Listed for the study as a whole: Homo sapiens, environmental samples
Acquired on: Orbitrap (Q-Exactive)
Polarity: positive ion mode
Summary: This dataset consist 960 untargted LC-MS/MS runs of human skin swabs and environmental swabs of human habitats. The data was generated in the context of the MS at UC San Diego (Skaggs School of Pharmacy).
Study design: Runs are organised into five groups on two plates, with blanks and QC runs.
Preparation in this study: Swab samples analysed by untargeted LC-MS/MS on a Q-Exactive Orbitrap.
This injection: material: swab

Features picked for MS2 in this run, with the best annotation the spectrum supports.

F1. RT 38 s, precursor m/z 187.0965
  81.0704 0.66 [C6H9+]
  95.0496 0.35 [C6H7O+ loss of C3H8O3]
  97.0652 0.26 [C6H9O+ loss of C3H6O3]
  99.0445 1.00 [C5H7O2+ loss of C4H8O2]
  99.0809 0.34 [C6H11O+ loss of C3H4O3]
  109.0652 0.40 [C7H9O+ loss of C2H6O3]
  123.0806 0.32
  125.0598 0.26 [C7H9O2+ loss of C2H6O2]
  127.0755 0.37 [C7H11O2+ loss of C2H4O2]
  141.0910 0.58 [C8H13O2+ loss of CH2O2]
ID: Ion C9H15O4+, likely [M+H]+ of C9H14O4; structure open. (p = 0.96)

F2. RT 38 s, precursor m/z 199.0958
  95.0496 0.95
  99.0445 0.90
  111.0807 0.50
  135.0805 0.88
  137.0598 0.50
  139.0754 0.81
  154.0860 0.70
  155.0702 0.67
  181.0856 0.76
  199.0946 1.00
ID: No annotation.

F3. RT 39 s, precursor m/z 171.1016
  81.0705 0.33 [C6H9+ loss of C3H6O3]
  95.0496 1.00 [C6H7O+ loss of C3H8O2]
  97.0652 0.36 [C6H9O+ loss of C3H6O2]
  99.0808 0.41 [C6H11O+ loss of C3H4O2]
  109.0651 0.50 [C7H9O+ loss of C2H6O2]
  111.0444 0.40 [C6H7O2+ loss of C3H8O]
  111.0807 0.68 [C7H11O+ loss of C2H4O2]
  125.0599 0.57 [C7H9O2+ loss of C2H6O]
  139.0390 0.42
  153.0909 0.78
ID: The ion is C9H15O3+. (p = 1.00)

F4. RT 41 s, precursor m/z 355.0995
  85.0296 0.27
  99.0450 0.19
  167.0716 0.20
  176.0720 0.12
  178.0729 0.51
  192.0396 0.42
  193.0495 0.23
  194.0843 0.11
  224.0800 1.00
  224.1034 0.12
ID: Not annotated.

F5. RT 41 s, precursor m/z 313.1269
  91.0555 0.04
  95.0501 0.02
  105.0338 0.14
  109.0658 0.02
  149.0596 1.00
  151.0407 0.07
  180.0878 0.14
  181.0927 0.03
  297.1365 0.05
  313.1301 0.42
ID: Unknown.

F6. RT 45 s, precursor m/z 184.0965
  87.0446 0.37 [C4H7O2+ loss of C5H7NO]
  97.0652 0.33 [C6H9O+ loss of C3H5NO2]
  98.0604 1.00 [C5H8NO+ loss of C4H6O2]
  102.0917 0.35 [C5H12NO+ loss of C4H2O2]
  109.0650 0.46 [C7H9O+ loss of C2H5NO2]
  121.0649 0.40 [C8H9O+ loss of CH5NO2]
  125.0598 0.42 [C7H9O2+ loss of C2H5NO]
  138.0912 0.41 [C8H12NO+ loss of CH2O2]
  166.0861 0.80 [C9H12NO2+ loss of H2O]
  184.0964 0.39 [precursor]
ID: The ion is C9H14NO3+. (p = 1.00)

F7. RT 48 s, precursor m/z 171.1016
  81.0704 0.47 [C6H9+ loss of C3H6O3]
  89.0714 0.56
  95.0496 0.42 [C6H7O+ loss of C3H8O2]
  109.0651 0.57 [C7H9O+ loss of C2H6O2]
  111.0444 0.63 [C6H7O2+ loss of C3H8O]
  111.0807 1.00 [C7H11O+ loss of C2H4O2]
  127.0754 0.29 [C7H11O2+ loss of C2H4O]
  137.0597 0.44 [C8H9O2+ loss of CH6O]
  148.9770 0.44
  153.0909 0.91
ID: The ion is C9H15O3+. (p = 1.00)

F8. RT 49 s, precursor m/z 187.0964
  81.0705 0.65 [C6H9+]
  95.0860 0.24 [C7H11+ loss of C2H4O4]
  99.0809 0.52 [C6H11O+ loss of C3H4O3]
  109.0651 0.41 [C7H9O+ loss of C2H6O3]
  123.0806 0.36
  127.0755 0.38 [C7H11O2+ loss of C2H4O2]
  141.0910 1.00 [C8H13O2+ loss of CH2O2]
  142.1227 0.20
  151.0754 0.18 [C9H11O2+ loss of 2 H2O]
  169.0858 0.26 [C9H13O3+ loss of H2O]
ID: Ion C9H15O4+, likely [M+H]+ of C9H14O4; structure open. (p = 0.94)
